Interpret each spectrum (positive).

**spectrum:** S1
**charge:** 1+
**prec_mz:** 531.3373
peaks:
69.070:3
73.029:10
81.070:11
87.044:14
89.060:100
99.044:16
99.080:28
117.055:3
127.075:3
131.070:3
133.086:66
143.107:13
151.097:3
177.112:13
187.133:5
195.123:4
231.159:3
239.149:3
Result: Composition C24H51O12+; not identified further. Class: Organooxygen compounds. Estimated probability 0.98. Retention time: 2.4 min.
Fragment ions: m/z 187.133 C10H19O3+ | m/z 177.112 C8H17O4+ | m/z 143.107 C8H15O2+ | m/z 99.080 C6H11O+ | m/z 99.044 C5H7O2+ | m/z 89.060 C4H9O2+ | m/z 87.044 C4H7O2+ | m/z 81.070 C6H9+ | m/z 73.029 C3H5O2+

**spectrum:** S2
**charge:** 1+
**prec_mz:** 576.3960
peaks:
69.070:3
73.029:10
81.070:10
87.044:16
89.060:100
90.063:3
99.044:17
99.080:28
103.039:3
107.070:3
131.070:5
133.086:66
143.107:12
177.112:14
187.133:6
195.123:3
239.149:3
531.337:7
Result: Tentative composition C26H58NO12+. Estimated probability 0.56. Retention time: 2.4 min.
Fragment ions: m/z 531.337 C24H51O12+ (C2H7N lost) | m/z 187.133 C10H19O3+ | m/z 177.112 C8H17O4+ | m/z 143.107 C8H15O2+ | m/z 131.070 C6H11O3+ | m/z 99.080 C6H11O+ | m/z 99.044 C5H7O2+ | m/z 89.060 C4H9O2+ | m/z 87.044 C4H7O2+ | m/z 81.070 C6H9+ | m/z 73.029 C3H5O2+
Possible structures for C26H54O12 [M+NH4]+ (probability): CCCCOCCOCCOCCOCCOCCOCCOCCOCCOCCOCCOCCO, p=0.22 | something else, p=0.78

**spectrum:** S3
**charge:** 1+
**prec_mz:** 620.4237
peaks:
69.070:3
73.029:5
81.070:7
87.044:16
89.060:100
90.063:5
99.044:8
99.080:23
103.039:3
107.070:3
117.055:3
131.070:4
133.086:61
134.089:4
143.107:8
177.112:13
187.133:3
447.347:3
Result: Ion C28H62NO13+, likely [M+NH4]+ of C28H58O13; structure open. Class: Organooxygen compounds. Estimated probability 0.94. Retention time: 2.4 min.
Fragment ions: m/z 177.112 C8H17O4+ | m/z 143.107 C8H15O2+ | m/z 99.080 C6H11O+ | m/z 99.044 C5H7O2+ | m/z 89.060 C4H9O2+ | m/z 87.044 C4H7O2+ | m/z 81.070 C6H9+ | m/z 73.029 C3H5O2+
Possible structures for C28H58O13 [M+NH4]+ (probability): CCCCOCCOCCOCCOCCOCCOCCOCCOCCOCCOCCOCCOCCO, p=0.10 | OCCOCCOCCOCCOCCOCCCCOCCCCOCCOCCOCCOCCOCCO, p=0.04 | something else, p=0.86

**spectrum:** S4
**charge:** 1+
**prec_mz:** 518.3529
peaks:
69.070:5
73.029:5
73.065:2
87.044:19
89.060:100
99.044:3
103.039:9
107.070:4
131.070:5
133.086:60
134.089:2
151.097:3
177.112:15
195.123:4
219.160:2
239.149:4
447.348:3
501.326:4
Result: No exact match. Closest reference: undecaethylene glycol, OCCOCCOCCOCCOCCOCCOCCOCCOCCOCCOCCO ([M+NH4]+ 520.3328), shifted by -1.9793 (+CH2 -O). (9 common, 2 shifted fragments) Formula C23H48O11, [M+NH4]+. The link is tentative. Retention time: 2.5 min.
Fragment ions: m/z 501.326 C23H49O11+ (NH3 lost) | m/z 219.160 C11H23O4+ | m/z 177.112 C8H17O4+ | m/z 131.070 C6H11O3+ | m/z 89.060 C4H9O2+ | m/z 87.044 C4H7O2+ | m/z 73.065 C4H9O+

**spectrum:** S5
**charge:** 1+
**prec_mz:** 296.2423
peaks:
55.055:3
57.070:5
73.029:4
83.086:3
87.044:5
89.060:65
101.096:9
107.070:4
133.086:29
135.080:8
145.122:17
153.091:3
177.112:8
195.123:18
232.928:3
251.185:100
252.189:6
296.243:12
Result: Ion C14H34NO5+, likely [M+NH4]+ of C14H30O5; structure open. Estimated probability 0.97. Retention time: 2.5 min.
Fragment ions: m/z 296.243 C14H34NO5+ precursor | m/z 251.185 C12H27O5+ (C2H7N lost) | m/z 195.123 C8H19O5+ | m/z 145.122 C8H17O2+ | m/z 135.080 C9H11O+ | m/z 101.096 C6H13O+ | m/z 89.060 C4H9O2+ | m/z 87.044 C4H7O2+ | m/z 73.029 C3H5O2+ | m/z 57.070 C4H9+
Possible structures for C14H30O5 [M+NH4]+ (probability): 1-[2-[2-[2-(2-ethoxyethoxy)ethoxy]ethoxy]ethoxy]butane, CCCCOCCOCCOCCOCCOCC, p=0.36 | something else, p=0.64

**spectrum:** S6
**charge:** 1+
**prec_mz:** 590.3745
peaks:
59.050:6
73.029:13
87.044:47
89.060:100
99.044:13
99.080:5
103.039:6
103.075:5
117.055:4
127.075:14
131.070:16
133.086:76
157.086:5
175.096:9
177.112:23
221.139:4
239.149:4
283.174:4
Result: Ion C26H56NO13+, likely [M+NH4]+ of C26H52O13; structure open. Estimated probability 0.97. Retention time: 2.5 min.
Fragment ions: m/z 177.112 C8H17O4+ | m/z 175.096 C8H15O4+ | m/z 157.086 C8H13O3+ | m/z 131.070 C6H11O3+ | m/z 127.075 C7H11O2+ | m/z 103.075 C5H11O2+ | m/z 103.039 C4H7O3+ | m/z 99.080 C6H11O+ | m/z 99.044 C5H7O2+ | m/z 89.060 C4H9O2+ | m/z 87.044 C4H7O2+ | m/z 73.029 C3H5O2+ | m/z 59.050 C3H7O+

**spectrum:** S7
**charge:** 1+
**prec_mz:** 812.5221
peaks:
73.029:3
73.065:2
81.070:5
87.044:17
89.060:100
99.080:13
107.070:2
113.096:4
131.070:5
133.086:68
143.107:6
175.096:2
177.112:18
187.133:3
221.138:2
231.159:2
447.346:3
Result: Ion C36H78NO18+, likely [M+NH4]+ of C36H74O18; structure open. Class: Organooxygen compounds. Estimated probability 0.91. Retention time: 2.6 min.
Fragment ions: m/z 177.112 C8H17O4+ | m/z 143.107 C8H15O2+ | m/z 131.070 C6H11O3+ | m/z 113.096 C7H13O+ | m/z 99.080 C6H11O+ | m/z 89.060 C4H9O2+ | m/z 87.044 C4H7O2+ | m/z 81.070 C6H9+
Possible structures for C36H74O18 [M+NH4]+ (probability): CCC(COCCOCCOCCOCCOCCO)(COCCOCCOCCOCCOCCO)COCCOCCOCCOCCOCCO, p=0.30 | CCC(COCCOCCOCCOCCO)(COCCOCCOCCOCCO)COCCOCCOCCOCCOCCOCCOCCO (in silico), p=0.05 | CCC(CO)(COCCOCCOCCOCCOCCOCCOCCO)COCCOCCOCCOCCOCCOCCOCCOCCO (in silico), p=0.04 | something else, p=0.61

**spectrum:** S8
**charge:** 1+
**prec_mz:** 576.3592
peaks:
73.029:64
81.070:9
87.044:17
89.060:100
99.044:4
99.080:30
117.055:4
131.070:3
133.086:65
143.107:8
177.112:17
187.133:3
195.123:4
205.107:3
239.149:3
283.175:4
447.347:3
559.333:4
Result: Ion C25H54NO13+, likely [M+NH4]+ of C25H50O13; structure open. Estimated probability 0.95. Retention time: 2.6 min.
Fragment ions: m/z 559.333 C25H51O13+ (NH3 lost) | m/z 177.112 C8H17O4+ | m/z 143.107 C8H15O2+ | m/z 117.055 C5H9O3+ | m/z 99.080 C6H11O+ | m/z 89.060 C4H9O2+ | m/z 87.044 C4H7O2+ | m/z 81.070 C6H9+ | m/z 73.029 C3H5O2+

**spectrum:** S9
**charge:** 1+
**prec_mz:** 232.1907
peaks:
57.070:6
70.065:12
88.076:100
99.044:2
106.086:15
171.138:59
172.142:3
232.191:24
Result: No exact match. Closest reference: Lauryl diethanolamide, CCCCCCCCCCCC(=O)N(CCO)CCO ([M+H]+ 288.2533), shifted by -56.0626 (-C4H8). (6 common, 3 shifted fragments) That gives C12H25NO3 ([M+H]+). Reads as C4H8 fewer (shorter chain). The formula is firmer than the structure. Retention time: 2.6 min.
Fragment ions: m/z 232.191 C12H26NO3+ precursor | m/z 171.138 C10H19O2+ (C2H7NO lost) | m/z 106.086 C4H12NO2+ | m/z 88.076 C4H10NO+ | m/z 70.065 C4H8N+ | m/z 57.070 C4H9+

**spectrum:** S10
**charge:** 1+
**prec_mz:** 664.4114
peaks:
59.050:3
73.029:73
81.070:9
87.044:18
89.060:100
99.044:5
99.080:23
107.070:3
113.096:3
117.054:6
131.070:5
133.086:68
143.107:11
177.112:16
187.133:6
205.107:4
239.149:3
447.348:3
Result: Ion C29H62NO15+, likely [M+NH4]+ of C29H58O15; structure open. Estimated probability 0.94. Retention time: 2.7 min.
Fragment ions: m/z 205.107 C9H17O5+ | m/z 187.133 C10H19O3+ | m/z 177.112 C8H17O4+ | m/z 143.107 C8H15O2+ | m/z 131.070 C6H11O3+ | m/z 117.054 C5H9O3+ | m/z 99.080 C6H11O+ | m/z 99.044 C5H7O2+ | m/z 89.060 C4H9O2+ | m/z 87.044 C4H7O2+ | m/z 81.070 C6H9+ | m/z 73.029 C3H5O2+
Possible structures for C29H58O15 [M+NH4]+ (probability): CCOC(=O)CCOCCOCCOCCOCCOCCOCCOCCOCCOCCOCCOCCOCCO, p=0.14 | CC1(C)OCC(COCOCCOCCOCCOCCOCCOCCOCCOCCOCCOCCOCCO)O1, p=0.07 | OCCOCCOCCOCCOCCOCCOCCOCCOCCOCCOCCOCCOCCOCC1CO1, p=0.04 | something else, p=0.75

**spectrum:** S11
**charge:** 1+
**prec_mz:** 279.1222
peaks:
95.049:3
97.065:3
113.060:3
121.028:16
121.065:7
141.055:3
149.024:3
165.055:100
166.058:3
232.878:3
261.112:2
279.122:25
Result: Composition C15H19O5+; not identified further. Estimated probability 1.00. Retention time: 2.7 min.
Fragment ions: m/z 279.122 C15H19O5+ precursor | m/z 165.055 C9H9O3+ | m/z 121.065 C8H9O+ | m/z 121.028 C7H5O2+

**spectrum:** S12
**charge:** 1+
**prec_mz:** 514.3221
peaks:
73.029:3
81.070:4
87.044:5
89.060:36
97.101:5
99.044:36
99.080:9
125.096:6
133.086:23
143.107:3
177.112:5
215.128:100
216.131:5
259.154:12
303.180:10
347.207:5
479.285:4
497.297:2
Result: Ion C23H48NO11+, likely [M+NH4]+ of C23H44O11; structure open. Estimated probability 0.96. Retention time: 2.8 min.
Fragment ions: m/z 259.154 C13H23O5+ | m/z 215.128 C11H19O4+ | m/z 177.112 C8H17O4+ | m/z 125.096 C8H13O+ | m/z 99.080 C6H11O+ | m/z 99.044 C5H7O2+ | m/z 97.101 C7H13+ | m/z 89.060 C4H9O2+ | m/z 87.044 C4H7O2+ | m/z 81.070 C6H9+

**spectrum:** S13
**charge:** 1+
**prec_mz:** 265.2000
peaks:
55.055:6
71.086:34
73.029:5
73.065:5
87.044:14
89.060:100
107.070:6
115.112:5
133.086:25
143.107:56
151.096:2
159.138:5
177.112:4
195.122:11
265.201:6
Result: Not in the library, but it fragments like Tetraethyleneglycol monobutyl ether (CCCCOCCOCCOCCOCCO) offset by +14.0157 = +CH2. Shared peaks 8, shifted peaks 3. Ion C13H29O5+, neutral C13H28O5. Treat the relationship as a lead only. Retention time: 2.9 min.
Fragment ions: m/z 265.201 C13H29O5+ precursor | m/z 195.122 C8H19O5+ (C5H10 lost) | m/z 177.112 C8H17O4+ (C5H12O lost) | m/z 159.138 C9H19O2+ | m/z 151.096 C6H15O4+ | m/z 115.112 C7H15O+ | m/z 107.070 C4H11O3+ | m/z 89.060 C4H9O2+ | m/z 87.044 C4H7O2+ | m/z 73.065 C4H9O+ | m/z 71.086 C5H11+ | m/z 55.055 C4H7+

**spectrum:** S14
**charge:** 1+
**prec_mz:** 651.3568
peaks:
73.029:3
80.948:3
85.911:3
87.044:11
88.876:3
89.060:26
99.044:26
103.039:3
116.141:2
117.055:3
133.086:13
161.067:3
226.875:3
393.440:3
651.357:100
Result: Ion C29H56NaO14+, likely [M+Na]+ of C29H56O14; structure open. This ion alone may not settle the call. Estimated probability 0.92. Retention time: 2.9 min.
Fragment ions: m/z 651.357 C29H56NaO14+ precursor | m/z 117.055 C5H9O3+ | m/z 103.039 C4H7O3+ | m/z 99.044 C5H7O2+ | m/z 89.060 C4H9O2+ | m/z 87.044 C4H7O2+ | m/z 73.029 C3H5O2+

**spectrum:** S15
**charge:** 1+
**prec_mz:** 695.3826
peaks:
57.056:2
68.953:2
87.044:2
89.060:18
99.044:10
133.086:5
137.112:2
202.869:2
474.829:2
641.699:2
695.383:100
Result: Ion C31H60NaO15+, likely [M+Na]+ of C31H60O15; structure open. This ion alone may not settle the call. Estimated probability 0.93. Retention time: 2.9 min.
Fragment ions: m/z 695.383 C31H60NaO15+ precursor | m/z 99.044 C5H7O2+ | m/z 89.060 C4H9O2+ | m/z 87.044 C4H7O2+

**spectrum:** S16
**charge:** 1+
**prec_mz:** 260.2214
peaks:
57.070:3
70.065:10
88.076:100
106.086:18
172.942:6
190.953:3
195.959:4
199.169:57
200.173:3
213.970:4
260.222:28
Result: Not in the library, but it fragments like Lauryl diethanolamide (CCCCCCCCCCCC(=O)N(CCO)CCO) offset by -28.0313 = -C2H4. 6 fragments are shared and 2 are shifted. That gives C14H29NO3 ([M+H]+). Suggests C2H4 fewer (chain two carbons shorter). The link is tentative. Retention time: 3.2 min.
Fragment ions: m/z 260.222 C14H30NO3+ precursor | m/z 199.169 C12H23O2+ (C2H7NO lost) | m/z 106.086 C4H12NO2+ | m/z 88.076 C4H10NO+ | m/z 70.065 C4H8N+ | m/z 57.070 C4H9+

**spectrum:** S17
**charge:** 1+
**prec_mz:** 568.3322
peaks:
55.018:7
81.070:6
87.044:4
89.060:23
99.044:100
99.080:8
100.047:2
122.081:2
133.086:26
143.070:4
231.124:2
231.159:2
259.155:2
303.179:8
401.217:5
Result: Ion C26H50NO12+, likely [M+NH4]+ of C26H46O12; structure open. Class: Carboxylic acids and derivatives. Estimated probability 0.97. Retention time: 3.3 min.
Fragment ions: m/z 303.179 C15H27O6+ | m/z 99.080 C6H11O+ | m/z 99.044 C5H7O2+ | m/z 89.060 C4H9O2+ | m/z 87.044 C4H7O2+ | m/z 81.070 C6H9+ | m/z 55.018 C3H3O+

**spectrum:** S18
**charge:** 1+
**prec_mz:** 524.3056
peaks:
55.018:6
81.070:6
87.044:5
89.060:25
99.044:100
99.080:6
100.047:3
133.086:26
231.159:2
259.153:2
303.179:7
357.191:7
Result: Ion C24H46NO11+, likely [M+NH4]+ of C24H42O11; structure open. Class: Organooxygen compounds. Estimated probability 0.99. Retention time: 3.3 min.
Fragment ions: m/z 303.179 C15H27O6+ | m/z 99.080 C6H11O+ | m/z 99.044 C5H7O2+ | m/z 89.060 C4H9O2+ | m/z 87.044 C4H7O2+ | m/z 81.070 C6H9+ | m/z 55.018 C3H3O+

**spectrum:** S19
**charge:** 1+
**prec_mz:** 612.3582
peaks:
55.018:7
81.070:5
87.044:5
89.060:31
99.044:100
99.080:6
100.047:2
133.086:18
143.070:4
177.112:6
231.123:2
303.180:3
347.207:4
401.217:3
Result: Ion C28H54NO13+, likely [M+NH4]+ of C28H50O13; structure open. Class: Carboxylic acids and derivatives. Estimated probability 0.98. Retention time: 3.4 min.
Fragment ions: m/z 177.112 C8H17O4+ | m/z 143.070 C7H11O3+ | m/z 99.080 C6H11O+ | m/z 99.044 C5H7O2+ | m/z 89.060 C4H9O2+ | m/z 87.044 C4H7O2+ | m/z 81.070 C6H9+ | m/z 55.018 C3H3O+

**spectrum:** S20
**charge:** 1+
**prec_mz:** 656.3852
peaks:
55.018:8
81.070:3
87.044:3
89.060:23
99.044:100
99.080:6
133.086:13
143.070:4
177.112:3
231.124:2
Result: Ion C30H58NO14+, likely [M+NH4]+ of C30H54O14; structure open. Class: Carboxylic acids and derivatives. Estimated probability 0.99. Retention time: 3.4 min.
Fragment ions: m/z 99.080 C6H11O+ | m/z 99.044 C5H7O2+ | m/z 89.060 C4H9O2+ | m/z 55.018 C3H3O+

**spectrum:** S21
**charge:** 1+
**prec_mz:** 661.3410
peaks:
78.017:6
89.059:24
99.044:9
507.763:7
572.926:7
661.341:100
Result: Ion C30H54NaO14+, likely [M+Na]+ of C30H54O14; structure open. This ion alone may not settle the call. Estimated probability 0.93. Retention time: 3.4 min.
Fragment ions: m/z 661.341 C30H54NaO14+ precursor | m/z 99.044 C5H7O2+ | m/z 89.059 C4H9O2+

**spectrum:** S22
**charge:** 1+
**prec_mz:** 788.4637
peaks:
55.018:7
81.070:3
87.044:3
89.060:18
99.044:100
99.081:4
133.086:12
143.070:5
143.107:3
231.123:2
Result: Ion C36H70NO17+, likely [M+NH4]+ of C36H66O17; structure open. Estimated probability 0.95. Retention time: 3.4 min.
Fragment ions: m/z 143.070 C7H11O3+ | m/z 99.081 C6H11O+ | m/z 99.044 C5H7O2+ | m/z 89.060 C4H9O2+ | m/z 55.018 C3H3O+

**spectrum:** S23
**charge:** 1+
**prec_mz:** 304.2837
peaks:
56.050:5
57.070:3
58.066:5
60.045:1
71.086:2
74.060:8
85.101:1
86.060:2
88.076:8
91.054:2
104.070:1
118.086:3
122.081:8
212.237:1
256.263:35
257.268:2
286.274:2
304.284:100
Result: Composition C17H38NO3+; not identified further. Class: Organonitrogen compounds. Estimated probability 0.98. Retention time: 3.7 min.
Fragment ions: m/z 304.284 C17H38NO3+ precursor | m/z 286.274 C17H36NO2+ (H2O lost) | m/z 256.263 C16H34NO+ (CH4O2 lost) | m/z 122.081 C4H12NO3+ | m/z 118.086 C5H12NO2+ | m/z 91.054 C7H7+ | m/z 88.076 C4H10NO+ | m/z 86.060 C4H8NO+ | m/z 74.060 C3H8NO+ | m/z 71.086 C5H11+ | m/z 58.066 C3H8N+ | m/z 57.070 C4H9+ | m/z 56.050 C3H6N+

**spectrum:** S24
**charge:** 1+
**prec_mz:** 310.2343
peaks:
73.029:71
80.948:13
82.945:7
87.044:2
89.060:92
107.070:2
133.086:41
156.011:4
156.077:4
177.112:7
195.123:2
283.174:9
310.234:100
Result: Lauryl diethanolamide, CCCCCCCCCCCC(=O)N(CCO)CCO or a close isomer (C16H33NO3, [M+Na]+). Class: Fatty Acyls. This ion alone may not settle the call. Estimated probability 0.91. Retention time: 3.9 min.
Fragment ions: m/z 310.234 C16H33NNaO3+ precursor | m/z 73.029 C3H5O2+

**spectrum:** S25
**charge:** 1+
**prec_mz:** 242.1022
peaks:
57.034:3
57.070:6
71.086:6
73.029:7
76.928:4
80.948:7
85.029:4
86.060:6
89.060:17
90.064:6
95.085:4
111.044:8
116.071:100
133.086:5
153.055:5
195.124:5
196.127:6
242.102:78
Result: Composition C11H16NO5+; not identified further. Estimated probability 0.99. Retention time: 4.4 min.
Fragment ions: m/z 242.102 C11H16NO5+ precursor | m/z 153.055 C8H9O3+ (C3H7NO2 lost) | m/z 116.071 C5H10NO2+ | m/z 111.044 C6H7O2+ | m/z 89.060 C4H9O2+ | m/z 86.060 C4H8NO+ | m/z 73.029 C3H5O2+ | m/z 71.086 C5H11+ | m/z 57.070 C4H9+

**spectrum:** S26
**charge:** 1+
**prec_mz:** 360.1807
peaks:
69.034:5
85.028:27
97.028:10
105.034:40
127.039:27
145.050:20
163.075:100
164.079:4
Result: Composition C20H26NO5+; not identified further. Class: Benzene and substituted derivatives. Estimated probability 0.99. Retention time: 4.5 min.
Fragment ions: m/z 163.075 C10H11O2+ | m/z 145.050 C6H9O4+ | m/z 127.039 C6H7O3+ | m/z 105.034 C7H5O+ | m/z 97.028 C5H5O2+ | m/z 85.028 C4H5O2+ | m/z 69.034 C4H5O+

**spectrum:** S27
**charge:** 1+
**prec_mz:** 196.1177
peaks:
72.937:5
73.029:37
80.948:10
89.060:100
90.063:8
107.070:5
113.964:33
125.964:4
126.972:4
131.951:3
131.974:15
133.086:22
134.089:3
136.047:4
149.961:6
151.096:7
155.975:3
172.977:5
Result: Ion C7H18NO5+, likely [M+NH4]+ of C7H14O5; structure open. Estimated probability 0.91. Retention time: 4.6 min.
Fragment ions: m/z 151.096 C6H15O4+ (CH3NO lost) | m/z 107.070 C4H11O3+ (C3H7NO2 lost) | m/z 89.060 C4H9O2+ | m/z 73.029 C3H5O2+
Possible structures for C7H14O5 [M+NH4]+ (probability): 2-[2-(2-hydroxyethoxy)ethoxy]ethyl formate, O=COCCOCCOCCO, p=0.47 | 2-hydroxy-3-[2-(2-hydroxyethoxy)ethoxy]propanal, O=CC(O)COCCOCCO, p=0.03 | something else, p=0.50

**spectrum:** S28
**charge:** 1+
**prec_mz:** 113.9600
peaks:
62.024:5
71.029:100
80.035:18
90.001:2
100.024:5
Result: Unassigned. Retention time: 4.8 min.

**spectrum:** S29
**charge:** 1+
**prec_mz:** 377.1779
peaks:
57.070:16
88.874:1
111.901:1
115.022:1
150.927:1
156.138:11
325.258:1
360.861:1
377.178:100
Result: Ion C15H30NaO9+, likely [M+Na]+ of C15H30O9; structure open. Class: Carboxylic acids and derivatives. This ion alone may not settle the call. Estimated probability 0.92. Retention time: 6.0 min.
Fragment ions: m/z 377.178 C15H30NaO9+ precursor | m/z 57.070 C4H9+

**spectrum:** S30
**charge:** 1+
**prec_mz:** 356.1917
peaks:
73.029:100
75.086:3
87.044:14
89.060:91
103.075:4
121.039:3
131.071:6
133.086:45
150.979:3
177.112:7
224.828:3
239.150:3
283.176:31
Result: Ion C14H30NO9+, likely [M+NH4]+ of C14H26O9; structure open. Estimated probability 0.72. Retention time: 6.1 min.
Fragment ions: m/z 283.176 C12H27O7+ (C2H3NO2 lost) | m/z 177.112 C8H17O4+ | m/z 131.071 C6H11O3+ | m/z 89.060 C4H9O2+ | m/z 87.044 C4H7O2+ | m/z 73.029 C3H5O2+
Possible structures for C14H26O9 [M+NH4]+ (probability): O=C(O)CCOCCOCCOCCOCCOCCC(=O)O, p=0.34 | O=COCCOCCOCCOCCOCCOCCOC=O (in silico), p=0.06 | something else, p=0.60

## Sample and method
Source given for the study: environmental samples
MS platform: Q Exactive
Preparation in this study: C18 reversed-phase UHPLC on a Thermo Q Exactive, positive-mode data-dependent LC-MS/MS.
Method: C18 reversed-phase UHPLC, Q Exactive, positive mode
Dataset: EMP 500 Metabolomics
Repository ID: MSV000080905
